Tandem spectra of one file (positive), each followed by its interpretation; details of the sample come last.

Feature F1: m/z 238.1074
73.029 -- 6 C3H5O2+;
74.060 -- 10 C3H8NO+;
91.054 -- 11 C7H7+;
102.055 -- 11 C4H8NO2+;
120.067 -- 13;
120.081 -- 100 C8H10N+;
166.086 -- 30 C9H12NO2+ (loss of C3H4O2);
176.107 -- 5 C11H14NO+ (loss of CH2O3);
192.102 -- 24 C11H14NO2+ (loss of CH2O2);
221.165 -- 7;
238.108 -- 6 C12H16NO4+ precursor
What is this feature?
C12H16NO4+; most likely C12H15NO4 as [M+H]+. No structure assigned. Eluted at 1.9 min.
Chance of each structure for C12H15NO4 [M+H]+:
N-lactoyl-phenylalanine, CC(O)C(=O)NC(Cc1ccccc1)C(=O)O, p=0.27
not listed, p=0.73

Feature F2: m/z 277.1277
59.050 -- 21 C3H7O+;
69.034 -- 100 C4H5O+;
87.044 -- 33 C4H7O2+;
101.060 -- 30 C5H9O2+;
119.070 -- 13 C5H11O3+;
141.055 -- 8 C7H9O3+
Identity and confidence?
C12H21O7+; most likely C12H20O7 as [M+H]+. No structure assigned. Eluted at 2.4 min.
Chance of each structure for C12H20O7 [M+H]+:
3R-[3R-(3R-Hydroxybutyryloxy)-butyryloxy)buteric acid, CC(O)CC(=O)OC(C)CC(=O)OC(C)CC(=O)O, p=0.12
COC(=O)CC(C)OC(=O)CC(C)OC(=O)CCO (in silico), p=0.03
not listed, p=0.85

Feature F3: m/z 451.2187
70.065 -- 4 C4H8N+;
86.097 -- 22 C5H12N+;
120.081 -- 100 C8H10N+;
121.084 -- 4;
132.102 -- 20 C6H14NO2+;
136.076 -- 15 C8H10NO+;
166.087 -- 4 C9H12NO2+;
173.056 -- 5 C6H9N2O4+;
177.102 -- 11 C10H13N2O+;
201.124 -- 8 C9H17N2O3+;
205.097 -- 15 C11H13N2O2+;
247.129 -- 17 C10H19N2O5+;
320.124 -- 22 C15H18N3O5+
Which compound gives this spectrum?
C21H31N4O7+; most likely C21H30N4O7 as [M+H]+. No structure assigned. Eluted at 2.0 min.
Chance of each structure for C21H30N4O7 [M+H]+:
CCC(C)C(NC(=O)C(CC(=O)O)NC(=O)CNC(=O)C(N)Cc1ccccc1)C(=O)O (in silico), p=0.12
CC(C)CC(NC(=O)C(CC(=O)O)NC(=O)CNC(=O)C(N)Cc1ccccc1)C(=O)O (in silico), p=0.03
not listed, p=0.85

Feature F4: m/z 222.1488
57.070 -- 20 C4H9+ from *CCCC;
121.065 -- 100 C8H9O+ from *CCc1ccc(O)cc1;
138.091 -- 31 C8H12NO+ from *NCCc1ccc(O)cc1;
222.149 -- 11 C13H20NO2+ precursor
Annotation?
Neutral formula C13H19NO2 ([M+H]+); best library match C5:0 Tyramine, SMILES CCCCC(=O)NCCc1ccc(O)cc1. Eluted at 2.5 min.

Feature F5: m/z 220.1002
56.050 -- 26 C3H6N+;
61.011 -- 6 C2H5S+;
71.049 -- 17 C4H7O+ from *C(=O)CCC;
102.055 -- 5 C4H8NO2+;
104.053 -- 100 C4H10NS+;
126.091 -- 13 C7H12NO+ (loss of C2H6O2S);
133.032 -- 42 C5H9O2S+ from *C(CCSC)C(=O)O;
150.058 -- 96 C5H12NO2S+ from *NC(CCSC)C(=O)O;
172.097 -- 35 C8H14NO3+ (loss of CH4S);
174.095 -- 7 C8H16NOS+ (loss of CH2O2)
Identity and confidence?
Level 2: Met-C4:0 | C9H17NO3S | [M+H]+ | CCCC(=O)NC(CCSC)C(=O)O. Eluted at 2.1 min.

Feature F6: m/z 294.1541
59.050 -- 21 C3H7O+;
69.034 -- 100 C4H5O+;
73.029 -- 6 C3H5O2+;
87.044 -- 42 C4H7O2+;
101.060 -- 47 C5H9O2+;
105.055 -- 15 C4H9O3+;
119.070 -- 35 C5H11O3+;
121.065 -- 15 C8H9O+;
141.055 -- 18 C7H9O3+;
155.070 -- 5 C8H11O3+;
159.065 -- 15 C7H11O4+;
177.076 -- 6 C7H13O5+;
191.091 -- 17 C8H15O5+;
276.196 -- 16
What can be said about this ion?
C12H24NO7+; most likely C12H20O7 as [M+NH4]+. No structure assigned. Eluted at 2.4 min.

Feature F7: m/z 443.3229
70.065 -- 19 C4H8N+;
72.081 -- 32 C4H10N+;
84.081 -- 5 C5H10N+;
86.097 -- 100 C5H12N+;
118.087 -- 6 C5H12NO2+;
160.133 -- 5 C8H18NO2+;
185.165 -- 29 C10H21N2O+;
199.181 -- 17 C11H23N2O+;
213.160 -- 26 C11H21N2O2+;
217.155 -- 9 C10H21N2O3+;
227.176 -- 19 C12H23N2O2+;
229.155 -- 9 C11H21N2O3+;
230.158 -- 8;
231.171 -- 21 C11H23N2O3+
Annotation?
C22H43N4O5+; most likely C22H42N4O5 as [M+H]+. No structure assigned. Eluted at 2.2 min.
Chance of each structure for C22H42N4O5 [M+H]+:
CC(C)CC(NC(=O)C(NC(=O)C(CC(C)C)NC(=O)C(N)C(C)C)C(C)C)C(=O)O, p=0.11
not listed, p=0.89

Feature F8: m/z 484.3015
70.065 -- 4 C4H8N+;
83.086 -- 3 C6H11+;
86.097 -- 6 C5H12N+;
95.060 -- 4 C5H7N2+;
110.071 -- 45 C5H8N3+;
112.087 -- 5 C5H10N3+;
120.081 -- 4 C8H10N+;
140.068 -- 9;
156.077 -- 42 C6H10N3O2+;
193.122 -- 4 C12H17O2+;
368.244 -- 4 C20H34NO5+;
438.297 -- 11 C23H40N3O5+ (loss of CH2O2);
466.287 -- 4;
484.302 -- 100 C24H42N3O7+ precursor
Best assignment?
C24H42N3O7+; most likely C24H41N3O7 as [M+H]+. No structure assigned. Eluted at 2.5 min.
Chance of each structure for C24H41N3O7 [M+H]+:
CC(CCCCCCCCCC(=O)NC(Cc1cnc[nH]1)C(=O)O)OC1OC(C)C(O)CC1O (in silico), p=0.11
not listed, p=0.89

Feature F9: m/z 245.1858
55.055 -- 6 C4H7+;
72.081 -- 100 C4H10N+;
86.096 -- 44 C5H12N+;
144.044 -- 13;
146.118 -- 63 C7H16NO2+ (loss of C5H9NO);
182.118 -- 4;
199.086 -- 13;
245.186 -- 7 C12H25N2O3+ precursor
What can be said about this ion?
Level 3: related to the [M+H]+ ion of ValylIsoleucine, CCC(C)C(NC(=O)C(N)C(C)C)C(=O)O, with +CH2 (+14.0157 Da). That gives C12H24N2O3 ([M+H]+). The scaffold is a hypothesis. Eluted at 2.0 min.

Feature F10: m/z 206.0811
59.050 -- 73;
73.065 -- 14;
87.044 -- 61;
101.060 -- 56;
118.065 -- 74 C8H8N+ (loss of C3H4O3);
119.070 -- 24;
130.065 -- 59 C9H8N+ (loss of C2H4O3);
132.081 -- 19 C9H10N+ (loss of C2H2O3);
144.081 -- 16 C10H10N+ (loss of CH2O3);
146.060 -- 72 C9H8NO+ (loss of C2H4O2);
160.076 -- 92 C10H10NO+ (loss of CH2O2);
170.060 -- 29 C11H8NO+ (loss of 2 H2O);
188.071 -- 100 C11H10NO2+ (loss of H2O);
206.081 -- 50 C11H12NO3+ precursor
What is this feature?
Tentative: Indolelactic acid (C11H11NO3, [M+H]+), O=C(O)C(O)Cc1c[nH]c2ccccc12, or a close isomer. Eluted at 2.1 min.

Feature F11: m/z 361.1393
70.065 -- 13 C4H8N+;
86.097 -- 16 C5H12N+;
178.086 -- 10 C10H12NO2+;
201.123 -- 17;
215.139 -- 11;
227.118 -- 15 C14H15N2O+;
255.113 -- 44 C15H15N2O2+;
273.123 -- 100 C15H17N2O3+ (loss of C3H4O3);
283.107 -- 39 C16H15N2O3+ (loss of C2H6O3);
301.118 -- 53 C16H17N2O4+ (loss of C2H4O2);
315.133 -- 11 C17H19N2O4+ (loss of CH2O2);
333.144 -- 20 C17H21N2O5+ (loss of CO);
343.129 -- 14 C18H19N2O5+ (loss of H2O);
361.140 -- 41 C18H21N2O6+ precursor
Which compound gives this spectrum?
C18H21N2O6+; most likely C18H20N2O6 as [M+H]+. No structure assigned. Eluted at 2.0 min.
Chance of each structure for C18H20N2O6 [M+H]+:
CC1=C(CCC(=O)O)C(=Cc2[nH]c(C=O)c(C)c2CCC(=O)O)NC1=O (in silico), p=0.09
Cc1c(-c2[nH]c(C=O)c(CCC(=O)O)c2C)[nH]c(C=O)c1CCC(=O)O (in silico), p=0.03
Cc1c(C=O)[nH]c(-c2[nH]c(C=O)c(C)c2CCC(=O)O)c1CCC(=O)O (in silico), p=0.03
not listed, p=0.85

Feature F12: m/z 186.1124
69.070 -- 6 C5H9+;
70.029 -- 5 C3H4NO+;
72.045 -- 12 C3H6NO+;
73.065 -- 5;
84.081 -- 15 C5H10N+;
86.096 -- 12 C5H12N+;
112.112 -- 5;
122.096 -- 7;
140.107 -- 100 C8H14NO+ (loss of CH2O2);
186.112 -- 45 C9H16NO3+ precursor
Which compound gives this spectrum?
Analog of 2-methyl-2-(piperidin-1-yl)propanoic acid (CC(C)(C(=O)O)N1CCCCC1); mass difference +13.9793, +O -H2. Formula C9H15NO3, [M+H]+. The link is tentative. Eluted at 1.9 min.

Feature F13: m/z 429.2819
70.065 -- 27 C4H8N+;
72.081 -- 12 C4H10N+;
86.096 -- 28 C5H12N+;
112.087 -- 16 C5H10N3+;
114.091 -- 14 C6H12NO+;
115.087 -- 16 C5H11N2O+;
128.107 -- 34 C7H14NO+;
156.102 -- 18 C8H14NO2+;
158.092 -- 17 C6H12N3O2+;
175.119 -- 31 C6H15N4O2+;
257.161 -- 18 C11H21N4O3+;
316.197 -- 17 C13H26N5O4+;
330.213 -- 58 C14H28N5O4+ (loss of C5H9NO);
429.282 -- 100 C19H37N6O5+ precursor
Identity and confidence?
C19H37N6O5+; most likely C19H36N6O5 as [M+H]+. No structure assigned. Eluted at 2.1 min.

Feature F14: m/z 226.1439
84.045 -- 11 C4H6NO+;
93.070 -- 6 C7H9+;
98.060 -- 7 C5H8NO+;
109.101 -- 7 C8H13+;
110.060 -- 44 C6H8NO+;
125.096 -- 5 C8H13O+;
149.096 -- 7 C10H13O+ (loss of C2H7NO2);
163.112 -- 7 C11H15O+ (loss of CH5NO2);
180.138 -- 14 C11H18NO+ (loss of CH2O2);
190.123 -- 14 C12H16NO+ (loss of 2 H2O);
191.107 -- 9 C12H15O2+ (loss of H2O + NH3);
208.133 -- 100 C12H18NO2+ (loss of H2O);
209.136 -- 6;
226.144 -- 11 C12H20NO3+ precursor
Identity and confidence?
C12H20NO3+; most likely C12H19NO3 as [M+H]+. No structure assigned. Eluted at 2.2 min.

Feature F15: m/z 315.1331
96.081 -- 10 C6H10N+;
112.076 -- 14 C6H10NO+;
124.076 -- 13 C7H10NO+;
130.065 -- 13 C9H8N+;
138.091 -- 26 C8H12NO+;
146.060 -- 12 C9H8NO+;
152.071 -- 10 C8H10NO2+;
158.060 -- 29 C10H8NO+;
160.076 -- 25 C10H10NO+;
170.081 -- 66 C8H12NO3+;
175.087 -- 10 C10H11N2O+;
269.128 -- 13 C16H17N2O2+ (loss of CH2O2);
297.123 -- 14 C17H17N2O3+ (loss of H2O);
315.134 -- 100 C17H19N2O4+ precursor
Identity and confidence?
C17H19N2O4+; most likely C17H18N2O4 as [M+H]+. No structure assigned. Eluted at 2.1 min.

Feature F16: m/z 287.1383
70.065 -- 7 C4H8N+;
86.097 -- 5 C5H12N+;
100.076 -- 6 C5H10NO+;
112.076 -- 16 C6H10NO+;
121.065 -- 4 C8H9O+;
172.097 -- 11 C8H14NO3+;
189.124 -- 6;
204.102 -- 5 C12H14NO2+ (loss of C4H5NO);
225.139 -- 100 C15H17N2+ (loss of CH2O3);
226.142 -- 8;
227.117 -- 9;
287.139 -- 41 C16H19N2O3+ precursor
Annotation?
C16H19N2O3+; most likely C16H18N2O3 as [M+H]+. No structure assigned. Eluted at 2.1 min.

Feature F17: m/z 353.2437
86.097 -- 1 C5H12N+;
289.227 -- 1 C18H29N2O+ (loss of CH2O2 + H2O);
317.222 -- 5 C19H29N2O2+ (loss of 2 H2O);
335.233 -- 28 C19H31N2O3+ (loss of H2O);
336.236 -- 3;
353.244 -- 100 C19H33N2O4+ precursor
Which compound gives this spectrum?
C19H33N2O4+; most likely C19H32N2O4 as [M+H]+. No structure assigned. Eluted at 2.5 min.

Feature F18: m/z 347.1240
86.096 -- 48 C5H12N+;
138.055 -- 12 C7H8NO2+;
160.061 -- 51 C6H10NO4+;
166.050 -- 15 C8H8NO3+;
182.081 -- 15 C9H12NO3+;
187.144 -- 26;
215.139 -- 13;
226.087 -- 17 C14H12NO2+;
241.097 -- 20 C14H13N2O2+;
245.092 -- 22 C13H13N2O3+;
269.092 -- 14 C15H13N2O3+ (loss of C2H6O3);
287.102 -- 28 C15H15N2O4+ (loss of C2H4O2);
301.118 -- 24 C16H17N2O4+ (loss of CH2O2);
347.124 -- 100 C17H19N2O6+ precursor
Identity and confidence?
Best ion formula, uncertain: C17H19N2O6+. Eluted at 2.0 min.

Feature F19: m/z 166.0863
84.960 -- 46;
102.970 -- 12;
120.044 -- 16 C7H6NO+ (loss of C2H6O);
120.081 -- 100 C8H10N+ (loss of CH2O2);
120.981 -- 6;
121.084 -- 4;
148.039 -- 9
What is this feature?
Composition C9H12NO2+; not identified further. May be an in-source fragment. Eluted at 2.0 min.

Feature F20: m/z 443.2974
70.065 -- 44 C4H8N+;
72.081 -- 21 C4H10N+;
84.081 -- 14 C5H10N+;
86.096 -- 72 C5H12N+;
112.087 -- 29 C5H10N3+;
115.087 -- 26 C5H11N2O+;
128.107 -- 80 C7H14NO+;
156.102 -- 37 C8H14NO2+;
158.092 -- 28 C6H12N3O2+;
175.119 -- 47 C6H15N4O2+;
185.165 -- 13 C10H21N2O+;
271.176 -- 30 C12H23N4O3+;
330.212 -- 86 C14H28N5O4+;
443.296 -- 100 C20H39N6O5+ precursor
Annotation?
C20H39N6O5+; most likely C20H38N6O5 as [M+H]+. No structure assigned. Eluted at 2.3 min.

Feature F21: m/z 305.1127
72.081 -- 11;
86.097 -- 22;
101.023 -- 12 C4H5O3+;
130.065 -- 45 C9H8N+;
134.060 -- 14;
146.060 -- 31 C9H8NO+;
159.092 -- 63 C10H11N2+;
188.071 -- 100 C11H10NO2+;
203.082 -- 16;
234.113 -- 15;
241.098 -- 19 C14H13N2O2+ (loss of CH2O2 + H2O);
259.108 -- 55 C14H15N2O3+ (loss of CH2O2);
286.180 -- 13;
288.196 -- 14
Annotation?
C15H16N2O5, [M+H]+: 2-(3-carboxypropanoylamino)-3-indol-3-ylpropanoic acid or an isomer (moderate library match). O=C(O)CCC(O)=NC(Cc1c[nH]c2ccccc12)C(=O)O. Eluted at 2.2 min.

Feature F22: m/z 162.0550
55.055 -- 5;
57.070 -- 11;
89.060 -- 11;
91.054 -- 5 C7H7+ (loss of C2HNO2);
116.050 -- 5 C8H6N+ (loss of CH2O2);
118.065 -- 100 C8H8N+ (loss of CO2);
119.069 -- 5;
134.060 -- 5 C8H8NO+ (loss of CO);
144.044 -- 17 C9H6NO+ (loss of H2O);
162.055 -- 56 C9H8NO2+ precursor
What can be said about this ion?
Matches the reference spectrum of Indole-3-carboxylic acid. Formula C9H7NO2, ion [M+H]+, structure O=C(O)c1c[nH]c2ccccc12. Eluted at 2.2 min.

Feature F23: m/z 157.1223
55.055 -- 33 C4H7+;
67.055 -- 16 C5H7+ (loss of C4H10O2);
69.070 -- 100 C5H9+ (loss of C4H8O2);
79.054 -- 17 C6H7+ (loss of C3H10O2);
81.070 -- 45 C6H9+ (loss of C3H8O2);
83.049 -- 13 C5H7O+ (loss of C4H10O);
86.096 -- 96;
93.070 -- 41 C7H9+ (loss of C2H8O2);
95.086 -- 37 C7H11+ (loss of C2H6O2);
97.065 -- 23 C6H9O+ (loss of C3H8O);
97.101 -- 48 C7H13+ (loss of C2H4O2);
111.117 -- 13 C8H15+ (loss of CH2O2);
121.101 -- 43 C9H13+ (loss of 2 H2O);
139.112 -- 40 C9H15O+ (loss of H2O)
Identity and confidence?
Neutral formula C9H16O2 ([M+H]+); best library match 4S-Hydroxy-2E-nonenal, SMILES CCCCCC(O)C=CC=O. Ambiguous: Allyl hexanoate (C=CCOC(=O)CCCCC) fits too. Eluted at 2.4 min.

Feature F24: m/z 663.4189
70.065 -- 19 C4H8N+;
72.081 -- 20 C4H10N+;
86.096 -- 27 C5H12N+;
113.071 -- 13 C5H9N2O+;
115.087 -- 15 C5H11N2O+;
136.076 -- 100 C8H10NO+;
185.165 -- 18 C10H21N2O+;
211.155 -- 13 C10H19N4O+;
213.160 -- 11 C11H21N2O2+;
261.123 -- 12 C14H17N2O3+;
303.144 -- 97;
320.171 -- 21;
402.214 -- 14 C20H28N5O4+;
663.419 -- 73 C32H55N8O7+ precursor
Which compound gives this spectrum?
C32H55N8O7+; most likely C32H54N8O7 as [M+H]+. No structure assigned. Eluted at 2.4 min.

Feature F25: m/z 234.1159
56.050 -- 16 C3H6N+;
57.070 -- 22 C4H9+;
85.065 -- 17 C5H9O+;
102.055 -- 4 C4H8NO2+;
104.053 -- 66 C4H10NS+;
133.032 -- 34 C5H9O2S+;
140.107 -- 4 C8H14NO+ (loss of C2H6O2S);
150.058 -- 100 C5H12NO2S+ (loss of C5H8O);
186.113 -- 17 C9H16NO3+ (loss of CH4S)
Best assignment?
C10H20NO3S+; most likely C10H19NO3S as [M+H]+. No structure assigned. Class: Carboxylic acids and derivatives. Eluted at 2.4 min.

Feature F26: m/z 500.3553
60.056 -- 6;
70.065 -- 31 C4H8N+;
86.096 -- 16 C5H12N+;
112.087 -- 18 C5H10N3+;
140.082 -- 6 C6H10N3O+;
157.109 -- 11 C6H13N4O+;
169.134 -- 12 C9H17N2O+;
197.129 -- 6 C10H17N2O2+;
211.155 -- 48 C10H19N4O+;
239.150 -- 8 C11H19N4O2+;
370.245 -- 9 C17H32N5O4+;
387.271 -- 18 C17H35N6O4+;
483.329 -- 11 C23H43N6O5+ (loss of NH3);
500.356 -- 100 C23H46N7O5+ precursor
Identity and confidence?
C23H46N7O5+; most likely C23H45N7O5 as [M+H]+. No structure assigned. Eluted at 2.5 min.

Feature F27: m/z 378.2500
72.081 -- 60 C4H10N+;
84.081 -- 9 C5H10N+;
101.107 -- 3 C5H13N2+;
102.091 -- 28 C5H12NO+;
119.118 -- 4 C5H15N2O+;
126.102 -- 3 C6H12N3+;
127.086 -- 5 C6H11N2O+;
144.113 -- 63 C6H14N3O+;
161.140 -- 3 C6H17N4O+;
190.123 -- 47 C12H16NO+;
191.126 -- 3;
218.117 -- 7 C13H16NO2+;
344.197 -- 4;
378.250 -- 100 C19H32N5O3+ precursor
Which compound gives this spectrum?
C19H32N5O3+; most likely C19H31N5O3 as [M+H]+. No structure assigned. Eluted at 2.0 min.

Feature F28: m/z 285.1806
70.065 -- 13 C4H8N+;
72.081 -- 11 C4H10N+;
81.070 -- 7 C6H9+;
84.081 -- 8 C5H10N+;
86.097 -- 30 C5H12N+;
98.096 -- 14 C6H12N+;
126.091 -- 27 C7H12NO+;
129.102 -- 15 C6H13N2O+;
130.065 -- 9 C9H8N+;
140.107 -- 7 C8H14NO+;
142.123 -- 17 C8H16NO+;
239.175 -- 27 C13H23N2O2+ (loss of CH2O2);
268.108 -- 11;
285.182 -- 100 C14H25N2O4+ precursor
Annotation?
C14H25N2O4+; most likely C14H24N2O4 as [M+H]+. No structure assigned. Eluted at 2.2 min.

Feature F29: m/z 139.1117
55.055 -- 25 C4H7+ (loss of C5H8O);
56.965 -- 33;
67.055 -- 18 C5H7+ (loss of C4H8O);
69.070 -- 67 C5H9+ (loss of C4H6O);
79.054 -- 19 C6H7+ (loss of C3H8O);
81.070 -- 48 C6H9+ (loss of C3H6O);
83.049 -- 14 C5H7O+ (loss of C4H8);
93.070 -- 53 C7H9+ (loss of C2H6O);
95.086 -- 54 C7H11+ (loss of C2H4O);
97.065 -- 20 C6H9O+ (loss of C3H6);
97.101 -- 11 C7H13+ (loss of C2H2O);
111.117 -- 6 C8H15+ (loss of CO);
121.101 -- 50 C9H13+ (loss of H2O);
139.112 -- 100 C9H15O+ precursor
Best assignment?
Composition C9H15O+; not identified further. Possibly an in-source product of F23. Eluted at 2.4 min.

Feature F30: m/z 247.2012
70.066 -- 7 C4H8N+;
71.049 -- 14 C4H7O+;
72.081 -- 10 C4H10N+;
81.070 -- 7 C6H9+;
86.097 -- 86 C5H12N+;
105.070 -- 7 C8H9+;
124.087 -- 18;
132.102 -- 100 C6H14NO2+;
146.060 -- 7;
156.138 -- 20 C9H18NO+ (loss of C3H9NO2);
184.133 -- 9 C10H18NO2+ (loss of C2H9NO);
202.144 -- 31 C10H20NO3+ (loss of C2H7N);
206.070 -- 7;
224.081 -- 7
What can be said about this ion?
C12H27N2O3+; most likely C12H23NO3 as [M+NH4]+. No structure assigned. Eluted at 2.5 min.

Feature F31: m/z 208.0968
90.055 -- 5;
91.054 -- 5;
120.081 -- 100 C8H10N+ phenylalanine immonium;
162.091 -- 11 C10H12NO+ (loss of CH2O2);
166.086 -- 25 C9H12NO2+ (loss of C2H2O)
Identity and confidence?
N-acetylphenylalanine, C11H13NO3, [M+H]+, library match (level 2). SMILES c1ccccc1CC(NC(C)=O)C(=O)O. Eluted at 2.0 min.

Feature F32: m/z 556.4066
72.081 -- 25 C4H10N+;
86.096 -- 84 C5H12N+;
185.165 -- 78 C10H21N2O+;
213.160 -- 100 C11H21N2O2+;
214.163 -- 5;
231.171 -- 10 C11H23N2O3+;
281.223 -- 5 C16H29N2O2+;
326.244 -- 33 C17H32N3O3+;
344.256 -- 5;
425.313 -- 6 C22H41N4O4+
What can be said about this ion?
C28H54N5O6+; most likely C28H53N5O6 as [M+H]+. No structure assigned. Eluted at 2.6 min.

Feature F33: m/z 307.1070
60.081 -- 6;
70.065 -- 5 C4H8N+;
86.096 -- 4;
120.081 -- 8 C8H10N+;
144.045 -- 6 C9H6NO+;
146.060 -- 100 C9H8NO+;
147.064 -- 5;
170.118 -- 8;
190.050 -- 32 C10H8NO3+;
244.154 -- 8;
247.087 -- 31 C16H11N2O+ (loss of C2H4O2);
248.094 -- 14 C16H12N2O+•;
307.107 -- 18 C18H15N2O3+ precursor
Best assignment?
Composition C18H15N2O3+; not identified further. Eluted at 1.9 min.

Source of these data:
Source given for the study: environmental samples
Acquired on: Q Exactive
Preparation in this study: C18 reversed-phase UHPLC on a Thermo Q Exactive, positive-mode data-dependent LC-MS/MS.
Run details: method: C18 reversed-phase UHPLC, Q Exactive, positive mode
Project: EMP 500 Metabolomics
MassIVE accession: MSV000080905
